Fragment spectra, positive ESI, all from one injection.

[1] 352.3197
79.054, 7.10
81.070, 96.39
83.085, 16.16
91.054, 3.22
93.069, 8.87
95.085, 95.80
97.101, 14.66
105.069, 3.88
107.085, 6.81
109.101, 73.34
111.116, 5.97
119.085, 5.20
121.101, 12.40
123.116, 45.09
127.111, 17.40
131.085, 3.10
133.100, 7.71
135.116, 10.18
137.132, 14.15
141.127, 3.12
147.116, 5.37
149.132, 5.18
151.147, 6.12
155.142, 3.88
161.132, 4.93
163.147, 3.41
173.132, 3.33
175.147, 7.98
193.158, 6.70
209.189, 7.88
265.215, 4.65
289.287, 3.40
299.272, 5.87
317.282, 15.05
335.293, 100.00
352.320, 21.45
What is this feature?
The ion is C22H42NO2+. (p = 1.00). RT = 659 s.
Fragment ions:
- 352.320 C22H42NO2+ precursor
- 335.293 C22H39O2+ (NH3 lost)
- 317.282 C22H37O+ (H2O + NH3 lost)
- 299.272 C22H35+ (2 H2O + NH3 lost)
- 265.215 C17H29O2+ (C5H13N lost)
- 209.189 C14H25O+
- 193.158 C13H21O+
- 175.147 C13H19+
- 161.132 C12H17+
- 151.147 C11H19+
- 149.132 C11H17+
- 147.116 C11H15+
- 137.132 C10H17+
- 135.116 C10H15+
- 133.100 C10H13+
- 127.111 C8H15O+
- 123.116 C9H15+
- 121.101 C9H13+
- 119.085 C9H11+
- 111.116 C8H15+
- 109.101 C8H13+
- 107.085 C8H11+
- 97.101 C7H13+
- 95.085 C7H11+
- 93.069 C7H9+
- 83.085 C6H11+
- 81.070 C6H9+
- 79.054 C6H7+

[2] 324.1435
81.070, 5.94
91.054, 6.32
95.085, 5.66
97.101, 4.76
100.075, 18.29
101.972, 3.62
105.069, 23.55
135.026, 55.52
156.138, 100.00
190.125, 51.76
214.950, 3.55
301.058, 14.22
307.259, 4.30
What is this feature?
Level 4: C17H25NOS2 | [M+H]+. RT = 660 s.
Fragment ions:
- 190.125 C9H20NOS+
- 156.138 C9H18NO+
- 135.026 C8H7S+
- 105.069 C8H9+
- 100.075 C5H10NO+
- 97.101 C7H13+
- 95.085 C7H11+
- 91.054 C7H7+
- 81.070 C6H9+

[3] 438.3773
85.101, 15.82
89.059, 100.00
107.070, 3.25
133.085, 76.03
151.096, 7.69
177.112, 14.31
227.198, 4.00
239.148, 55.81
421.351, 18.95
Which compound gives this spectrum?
Ion C23H52NO6+, likely [M+NH4]+ of C23H48O6; structure open. Class: Organooxygen compounds. (p = 0.98). RT = 662 s.
Candidates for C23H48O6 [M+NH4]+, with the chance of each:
- 2-[2-[2-[2-(2-tridecoxyethoxy)ethoxy]ethoxy]ethoxy]ethanol, CCCCCCCCCCCCCOCCOCCOCCOCCOCCO, p=0.30
- other, p=0.70
Fragment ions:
- 421.351 C23H49O6+ (NH3 lost)
- 239.148 C10H23O6+
- 151.096 C6H15O4+
- 85.101 C6H13+

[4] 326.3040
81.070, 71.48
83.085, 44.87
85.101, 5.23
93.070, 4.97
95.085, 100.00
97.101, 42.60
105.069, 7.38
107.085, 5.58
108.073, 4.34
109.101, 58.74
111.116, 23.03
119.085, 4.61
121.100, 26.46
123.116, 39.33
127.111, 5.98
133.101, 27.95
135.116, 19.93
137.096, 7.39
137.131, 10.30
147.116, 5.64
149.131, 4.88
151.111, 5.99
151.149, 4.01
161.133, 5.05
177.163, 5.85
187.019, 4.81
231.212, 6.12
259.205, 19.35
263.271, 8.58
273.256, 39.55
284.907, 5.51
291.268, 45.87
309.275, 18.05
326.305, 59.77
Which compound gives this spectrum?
The ion is C20H40NO2+. (p = 0.99). RT = 663 s.
Fragment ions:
- 326.305 C20H40NO2+ precursor
- 291.268 C20H35O+ (H2O + NH3 lost)
- 273.256 C20H33+ (2 H2O + NH3 lost)
- 177.163 C13H21+
- 161.133 C12H17+
- 151.111 C10H15O+
- 149.131 C11H17+
- 147.116 C11H15+
- 137.131 C10H17+
- 137.096 C9H13O+
- 135.116 C10H15+
- 133.101 C10H13+
- 127.111 C8H15O+
- 123.116 C9H15+
- 121.100 C9H13+
- 119.085 C9H11+
- 111.116 C8H15+
- 109.101 C8H13+
- 107.085 C8H11+
- 105.069 C8H9+
- 97.101 C7H13+
- 95.085 C7H11+
- 93.070 C7H9+
- 85.101 C6H13+
- 83.085 C6H11+
- 81.070 C6H9+

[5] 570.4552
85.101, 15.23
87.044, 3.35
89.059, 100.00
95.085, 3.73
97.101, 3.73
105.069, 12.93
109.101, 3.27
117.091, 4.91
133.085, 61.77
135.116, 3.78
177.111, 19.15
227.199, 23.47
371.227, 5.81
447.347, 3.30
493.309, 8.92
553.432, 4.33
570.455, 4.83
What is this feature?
Ion C29H64NO9+, likely [M+NH4]+ of C29H60O9; structure open. Class: Organooxygen compounds. (p = 0.93). RT = 665 s.
Candidates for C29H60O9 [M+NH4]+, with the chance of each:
- CCCCCCCCCCCCCOCCOCCOCCOCCOCCOCCOCCOCCO, p=0.30
- CC(C)CCCCCCCCCCOCCOCCOCCOCCOCCOCCOCCOCCO, p=0.07
- other, p=0.63
Fragment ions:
- 570.455 C29H64NO9+ precursor
- 371.227 C16H35O9+
- 227.199 C14H27O2+
- 177.111 C8H17O4+
- 133.085 C6H13O3+
- 117.091 C6H13O2+
- 105.069 C8H9+
- 89.059 C4H9O2+
- 85.101 C6H13+

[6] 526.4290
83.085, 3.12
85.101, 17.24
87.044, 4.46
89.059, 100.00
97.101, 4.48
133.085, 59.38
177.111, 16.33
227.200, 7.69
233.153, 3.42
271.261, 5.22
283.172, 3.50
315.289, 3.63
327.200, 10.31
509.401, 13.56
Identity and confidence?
Ion C27H60NO8+, likely [M+NH4]+ of C27H56O8; structure open. Class: Organooxygen compounds. (p = 0.95). RT = 665 s.
Candidates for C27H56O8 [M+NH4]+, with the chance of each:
- CCCCCCCCCCCCCOCCOCCOCCOCCOCCOCCOCCO, p=0.19
- CCCCCCCCCCCC(C)OCCOCCOCCOCCOCCOCCOCCO (in silico), p=0.10
- other, p=0.71
Fragment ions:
- 509.401 C27H57O8+ (NH3 lost)
- 327.200 C14H31O8+
- 271.261 C17H35O2+
- 227.200 C14H27O2+
- 97.101 C7H13+
- 87.044 C4H7O2+
- 85.101 C6H13+

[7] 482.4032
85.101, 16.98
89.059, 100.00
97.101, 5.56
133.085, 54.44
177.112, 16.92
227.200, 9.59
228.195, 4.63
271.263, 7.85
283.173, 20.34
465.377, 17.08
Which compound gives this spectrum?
Ion C25H56NO7+, likely [M+NH4]+ of C25H52O7; structure open. (p = 0.97). RT = 666 s.
Candidates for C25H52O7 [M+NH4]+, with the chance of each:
- CCCCCCCCCCCCCOCCOCCOCCOCCOCCOCCO, p=0.30
- CC(C)CCCCCCCCCCOCCOCCOCCOCCOCCOCCO, p=0.09
- other, p=0.61
Fragment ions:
- 465.377 C25H53O7+ (NH3 lost)
- 283.173 C12H27O7+
- 228.195 C13H26NO2+
- 227.200 C14H27O2+
- 97.101 C7H13+
- 85.101 C6H13+

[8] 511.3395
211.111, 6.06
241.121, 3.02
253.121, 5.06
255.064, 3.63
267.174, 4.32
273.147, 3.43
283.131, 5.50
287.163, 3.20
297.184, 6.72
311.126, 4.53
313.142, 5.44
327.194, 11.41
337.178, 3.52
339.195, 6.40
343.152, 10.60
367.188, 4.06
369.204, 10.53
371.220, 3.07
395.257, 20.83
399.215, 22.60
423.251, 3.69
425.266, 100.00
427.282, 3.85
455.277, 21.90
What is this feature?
The ion is C32H47O5+. (p = 0.96). RT = 667 s.
Fragment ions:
- 455.277 C28H39O5+ (C4H8 lost)
- 425.266 C27H37O4+ (C5H10O lost)
- 399.215 C24H31O5+
- 395.257 C26H35O3+
- 369.204 C23H29O4+
- 367.188 C23H27O4+
- 343.152 C20H23O5+
- 339.195 C22H27O3+
- 327.194 C21H27O3+
- 313.142 C19H21O4+
- 311.126 C19H19O4+
- 297.184 C20H25O2+
- 283.131 C18H19O3+
- 267.174 C19H23O+
- 253.121 C17H17O2+
- 211.111 C15H15O+

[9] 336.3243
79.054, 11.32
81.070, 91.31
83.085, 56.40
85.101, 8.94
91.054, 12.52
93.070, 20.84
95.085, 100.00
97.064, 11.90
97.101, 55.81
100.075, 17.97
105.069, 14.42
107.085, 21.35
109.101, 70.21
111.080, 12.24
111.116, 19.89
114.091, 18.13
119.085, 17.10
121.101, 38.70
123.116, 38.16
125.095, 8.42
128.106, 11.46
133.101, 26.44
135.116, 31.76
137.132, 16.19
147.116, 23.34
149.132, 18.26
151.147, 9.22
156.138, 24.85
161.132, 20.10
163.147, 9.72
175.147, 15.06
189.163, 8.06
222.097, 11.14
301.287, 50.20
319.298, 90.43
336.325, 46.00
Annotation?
The ion is C22H42NO+. (p = 0.99). RT = 669 s.
Fragment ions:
- 336.325 C22H42NO+ precursor
- 319.298 C22H39O+ (NH3 lost)
- 301.287 C22H37+ (H2O + NH3 lost)
- 175.147 C13H19+
- 163.147 C12H19+
- 161.132 C12H17+
- 156.138 C9H18NO+
- 151.147 C11H19+
- 149.132 C11H17+
- 147.116 C11H15+
- 137.132 C10H17+
- 135.116 C10H15+
- 133.101 C10H13+
- 128.106 C7H14NO+
- 125.095 C8H13O+
- 123.116 C9H15+
- 121.101 C9H13+
- 119.085 C9H11+
- 114.091 C6H12NO+
- 111.116 C8H15+
- 111.080 C7H11O+
- 109.101 C8H13+
- 107.085 C8H11+
- 105.069 C8H9+
- 100.075 C5H10NO+
- 97.101 C7H13+
- 97.064 C6H9O+
- 95.085 C7H11+
- 93.070 C7H9+
- 91.054 C7H7+
- 85.101 C6H13+
- 83.085 C6H11+
- 81.070 C6H9+
- 79.054 C6H7+

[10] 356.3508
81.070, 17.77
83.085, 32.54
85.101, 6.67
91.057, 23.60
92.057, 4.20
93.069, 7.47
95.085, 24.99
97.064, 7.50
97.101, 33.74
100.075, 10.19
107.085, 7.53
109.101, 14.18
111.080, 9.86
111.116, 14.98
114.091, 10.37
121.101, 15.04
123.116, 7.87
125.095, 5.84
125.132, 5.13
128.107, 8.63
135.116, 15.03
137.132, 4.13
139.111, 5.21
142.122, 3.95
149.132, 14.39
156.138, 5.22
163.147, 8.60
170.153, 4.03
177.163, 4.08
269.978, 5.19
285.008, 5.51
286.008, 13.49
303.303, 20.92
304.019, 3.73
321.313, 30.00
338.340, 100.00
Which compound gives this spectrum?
The ion is C22H46NO2+. (p = 1.00). RT = 670 s.
Fragment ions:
- 338.340 C22H44NO+ (H2O lost)
- 321.313 C22H41O+ (H2O + NH3 lost)
- 303.303 C22H39+ (2 H2O + NH3 lost)
- 177.163 C13H21+
- 170.153 C10H20NO+
- 163.147 C12H19+
- 156.138 C9H18NO+
- 149.132 C11H17+
- 139.111 C9H15O+
- 137.132 C10H17+
- 135.116 C10H15+
- 128.107 C7H14NO+
- 125.132 C9H17+
- 125.095 C8H13O+
- 123.116 C9H15+
- 121.101 C9H13+
- 114.091 C6H12NO+
- 111.116 C8H15+
- 111.080 C7H11O+
- 109.101 C8H13+
- 107.085 C8H11+
- 100.075 C5H10NO+
- 97.101 C7H13+
- 97.064 C6H9O+
- 95.085 C7H11+
- 93.069 C7H9+
- 85.101 C6H13+
- 83.085 C6H11+
- 81.070 C6H9+

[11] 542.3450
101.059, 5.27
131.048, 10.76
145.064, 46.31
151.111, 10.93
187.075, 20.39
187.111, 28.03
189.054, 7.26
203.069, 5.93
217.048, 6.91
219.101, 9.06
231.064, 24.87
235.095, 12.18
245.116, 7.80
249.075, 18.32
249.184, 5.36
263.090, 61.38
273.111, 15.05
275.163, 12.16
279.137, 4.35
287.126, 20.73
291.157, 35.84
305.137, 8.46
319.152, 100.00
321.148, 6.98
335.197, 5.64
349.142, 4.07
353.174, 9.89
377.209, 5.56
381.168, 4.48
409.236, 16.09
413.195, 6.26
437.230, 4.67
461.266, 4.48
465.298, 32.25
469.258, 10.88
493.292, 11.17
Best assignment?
The ion is C32H48NO6+. (p = 0.99). RT = 671 s.
Fragment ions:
- 493.292 C31H41O5+ (CH7NO lost)
- 469.258 C28H37O6+ (C4H11N lost)
- 465.298 C30H41O4+ (C2H7NO2 lost)
- 461.266 C30H37O4+ (C2H11NO2 lost)
- 413.195 C24H29O6+
- 409.236 C26H33O4+
- 353.174 C22H25O4+
- 319.152 C18H23O5+
- 305.137 C17H21O5+
- 291.157 C17H23O4+
- 287.126 C17H19O4+
- 279.137 C19H19O2+
- 275.163 C17H23O3+
- 273.111 C16H17O4+
- 263.090 C14H15O5+
- 249.184 C16H25O2+
- 249.075 C13H13O5+
- 245.116 C15H17O3+
- 235.095 C13H15O4+
- 231.064 C13H11O4+
- 219.101 C13H15O3+
- 217.048 C12H9O4+
- 203.069 C12H11O3+
- 189.054 C11H9O3+
- 187.111 C13H15O+
- 187.075 C12H11O2+
- 151.111 C10H15O+
- 145.064 C10H9O+
- 131.048 C9H7O+
- 101.059 C5H9O2+

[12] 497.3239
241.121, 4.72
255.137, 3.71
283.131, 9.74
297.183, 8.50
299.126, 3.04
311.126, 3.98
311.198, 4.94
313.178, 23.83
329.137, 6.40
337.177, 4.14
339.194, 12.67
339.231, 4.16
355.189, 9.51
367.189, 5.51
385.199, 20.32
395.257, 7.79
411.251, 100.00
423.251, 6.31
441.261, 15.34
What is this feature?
The ion is C31H45O5+. (p = 0.94). RT = 672 s.
Fragment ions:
- 441.261 C27H37O5+ (C4H8 lost)
- 423.251 C27H35O4+ (C4H10O lost)
- 411.251 C26H35O4+ (C5H10O lost)
- 395.257 C26H35O3+
- 385.199 C23H29O5+
- 367.189 C23H27O4+
- 355.189 C22H27O4+
- 339.231 C23H31O2+
- 339.194 C22H27O3+
- 329.137 C19H21O5+
- 313.178 C20H25O3+
- 311.198 C21H27O2+
- 297.183 C20H25O2+
- 283.131 C18H19O3+
- 241.121 C16H17O2+

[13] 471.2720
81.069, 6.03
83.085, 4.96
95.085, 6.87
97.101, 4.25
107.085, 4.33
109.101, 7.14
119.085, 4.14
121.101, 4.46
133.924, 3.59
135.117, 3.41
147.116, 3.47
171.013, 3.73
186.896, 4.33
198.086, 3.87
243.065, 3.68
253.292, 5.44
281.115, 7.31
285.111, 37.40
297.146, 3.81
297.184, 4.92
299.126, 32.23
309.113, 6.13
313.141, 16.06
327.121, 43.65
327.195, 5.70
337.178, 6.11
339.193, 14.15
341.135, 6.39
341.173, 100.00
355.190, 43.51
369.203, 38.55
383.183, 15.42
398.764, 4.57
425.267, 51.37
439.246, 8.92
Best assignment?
The ion is C28H39O6+. (p = 0.96). RT = 672 s.
Fragment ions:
- 439.246 C27H35O5+ (CH4O lost)
- 425.267 C27H37O4+ (CH2O2 lost)
- 383.183 C23H27O5+ (C5H12O lost)
- 355.190 C22H27O4+
- 341.173 C21H25O4+
- 337.178 C22H25O3+
- 327.195 C21H27O3+
- 327.121 C19H19O5+
- 299.126 C18H19O4+
- 297.184 C20H25O2+
- 285.111 C17H17O4+
- 121.101 C9H13+
- 119.085 C9H11+
- 109.101 C8H13+
- 107.085 C8H11+
- 97.101 C7H13+
- 95.085 C7H11+
- 83.085 C6H11+
- 81.069 C6H9+

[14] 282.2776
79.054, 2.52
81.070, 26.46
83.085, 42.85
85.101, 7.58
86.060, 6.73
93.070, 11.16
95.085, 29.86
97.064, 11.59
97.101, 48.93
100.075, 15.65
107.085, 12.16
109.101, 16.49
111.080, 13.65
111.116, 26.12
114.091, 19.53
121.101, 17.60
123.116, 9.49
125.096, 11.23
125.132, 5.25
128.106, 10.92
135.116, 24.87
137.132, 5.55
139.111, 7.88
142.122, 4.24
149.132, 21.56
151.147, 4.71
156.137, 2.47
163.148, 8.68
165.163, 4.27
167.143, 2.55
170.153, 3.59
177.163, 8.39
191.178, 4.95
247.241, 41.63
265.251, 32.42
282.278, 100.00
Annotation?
C18H35NO, seen as [M+H]+: FA 18:1 amide. Double-bond position and branching are not determined. RT = 673 s.
Fragment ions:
- 282.278 C18H36NO+ precursor
- 265.251 C18H33O+ (NH3 lost)
- 247.241 C18H31+ (H2O + NH3 lost)
- 170.153 C10H20NO+
- 167.143 C11H19O+
- 165.163 C12H21+
- 156.137 C9H18NO+
- 151.147 C11H19+
- 149.132 C11H17+
- 142.122 C8H16NO+
- 139.111 C9H15O+
- 137.132 C10H17+
- 135.116 C10H15+
- 128.106 C7H14NO+
- 125.132 C9H17+
- 125.096 C8H13O+
- 123.116 C9H15+
- 121.101 C9H13+
- 114.091 C6H12NO+
- 111.116 C8H15+
- 111.080 C7H11O+
- 109.101 C8H13+
- 107.085 C8H11+
- 100.075 C5H10NO+
- 97.101 C7H13+
- 97.064 C6H9O+
- 95.085 C7H11+
- 93.070 C7H9+
- 86.060 C4H8NO+
- 85.101 C6H13+
- 83.085 C6H11+
- 81.070 C6H9+

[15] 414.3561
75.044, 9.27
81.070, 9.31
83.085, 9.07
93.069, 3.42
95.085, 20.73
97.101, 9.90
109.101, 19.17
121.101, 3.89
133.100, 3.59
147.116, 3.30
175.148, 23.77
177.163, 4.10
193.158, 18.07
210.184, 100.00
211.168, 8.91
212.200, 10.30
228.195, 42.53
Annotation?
Best ion formula, uncertain: C24H48NO4+. (p = 0.85). RT = 673 s.
Fragment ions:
- 228.195 C13H26NO2+
- 212.200 C13H26NO+
- 211.168 C13H23O2+
- 210.184 C13H24NO+
- 193.158 C13H21O+
- 177.163 C13H21+
- 175.148 C13H19+
- 109.101 C8H13+
- 97.101 C7H13+
- 95.085 C7H11+
- 83.085 C6H11+
- 81.070 C6H9+
- 75.044 C3H7O2+

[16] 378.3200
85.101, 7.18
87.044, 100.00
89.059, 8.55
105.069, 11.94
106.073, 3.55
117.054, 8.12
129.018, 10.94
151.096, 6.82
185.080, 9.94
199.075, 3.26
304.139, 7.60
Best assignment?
Ion C20H44NO5+, likely [M+NH4]+ of C20H40O5; structure open. (p = 0.91). RT = 675 s.
Candidates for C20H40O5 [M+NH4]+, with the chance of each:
- 2-[2-(2-dodecoxyethoxy)ethoxy]ethyl acetate, CCCCCCCCCCCCOCCOCCOCCOC(C)=O, p=0.07
- methyl 3-[2-(2-dodecoxyethoxy)ethoxy]propanoate, CCCCCCCCCCCCOCCOCCOCCC(=O)OC, p=0.04
- other, p=0.89
Fragment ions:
- 151.096 C6H15O4+
- 117.054 C5H9O3+
- 105.069 C8H9+
- 87.044 C4H7O2+
- 85.101 C6H13+

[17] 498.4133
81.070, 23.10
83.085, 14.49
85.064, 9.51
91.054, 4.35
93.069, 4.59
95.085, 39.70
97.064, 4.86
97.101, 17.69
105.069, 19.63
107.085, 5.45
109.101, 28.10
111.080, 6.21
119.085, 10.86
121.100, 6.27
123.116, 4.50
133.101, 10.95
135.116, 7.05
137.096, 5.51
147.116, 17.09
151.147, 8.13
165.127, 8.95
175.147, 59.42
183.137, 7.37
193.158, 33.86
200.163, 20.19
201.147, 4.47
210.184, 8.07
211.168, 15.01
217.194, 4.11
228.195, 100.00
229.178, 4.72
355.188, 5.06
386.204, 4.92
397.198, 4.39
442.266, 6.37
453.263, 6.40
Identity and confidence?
The ion is best explained as C29H56NO5+. RT = 675 s.
Fragment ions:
- 229.178 C13H25O3+
- 228.195 C13H26NO2+
- 217.194 C16H25+
- 211.168 C13H23O2+
- 210.184 C13H24NO+
- 201.147 C11H21O3+
- 200.163 C11H22NO2+
- 193.158 C13H21O+
- 183.137 C11H19O2+
- 175.147 C13H19+
- 165.127 C11H17O+
- 151.147 C11H19+
- 147.116 C11H15+
- 137.096 C9H13O+
- 135.116 C10H15+
- 133.101 C10H13+
- 123.116 C9H15+
- 121.100 C9H13+
- 119.085 C9H11+
- 111.080 C7H11O+
- 109.101 C8H13+
- 107.085 C8H11+
- 105.069 C8H9+
- 97.101 C7H13+
- 97.064 C6H9O+
- 95.085 C7H11+
- 93.069 C7H9+
- 91.054 C7H7+
- 85.064 C5H9O+
- 83.085 C6H11+
- 81.070 C6H9+

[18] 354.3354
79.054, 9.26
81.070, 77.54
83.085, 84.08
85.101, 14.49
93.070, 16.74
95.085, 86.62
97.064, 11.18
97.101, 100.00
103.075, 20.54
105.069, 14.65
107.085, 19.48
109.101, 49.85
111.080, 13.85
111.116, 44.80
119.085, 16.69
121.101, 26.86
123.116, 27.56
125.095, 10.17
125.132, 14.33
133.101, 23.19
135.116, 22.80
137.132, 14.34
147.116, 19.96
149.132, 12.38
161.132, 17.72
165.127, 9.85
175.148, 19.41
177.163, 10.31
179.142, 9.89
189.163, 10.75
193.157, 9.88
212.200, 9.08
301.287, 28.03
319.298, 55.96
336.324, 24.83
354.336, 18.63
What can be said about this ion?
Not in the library, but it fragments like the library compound (NCCCCCCCCCCCCCCCC(=O)C1CCCCC1) offset by +15.9949 = +O. Formula C22H43NO2, [M+H]+. The scaffold is a hypothesis. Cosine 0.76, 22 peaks. RT = 678 s.
Fragment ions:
- 354.336 C22H44NO2+ precursor
- 319.298 C22H39O+ (H2O + NH3 lost)
- 179.142 C12H19O+
- 165.127 C11H17O+
- 149.132 C11H17+
- 135.116 C10H15+
- 125.132 C9H17+
- 125.095 C8H13O+
- 123.116 C9H15+
- 121.101 C9H13+
- 111.116 C8H15+
- 111.080 C7H11O+
- 109.101 C8H13+
- 107.085 C8H11+
- 97.101 C7H13+
- 97.064 C6H9O+
- 95.085 C7H11+
- 93.070 C7H9+
- 85.101 C6H13+
- 83.085 C6H11+
- 81.070 C6H9+

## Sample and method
Acquired on: Q Exactive
This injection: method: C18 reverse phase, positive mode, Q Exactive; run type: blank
Title: Soil DOM
Repository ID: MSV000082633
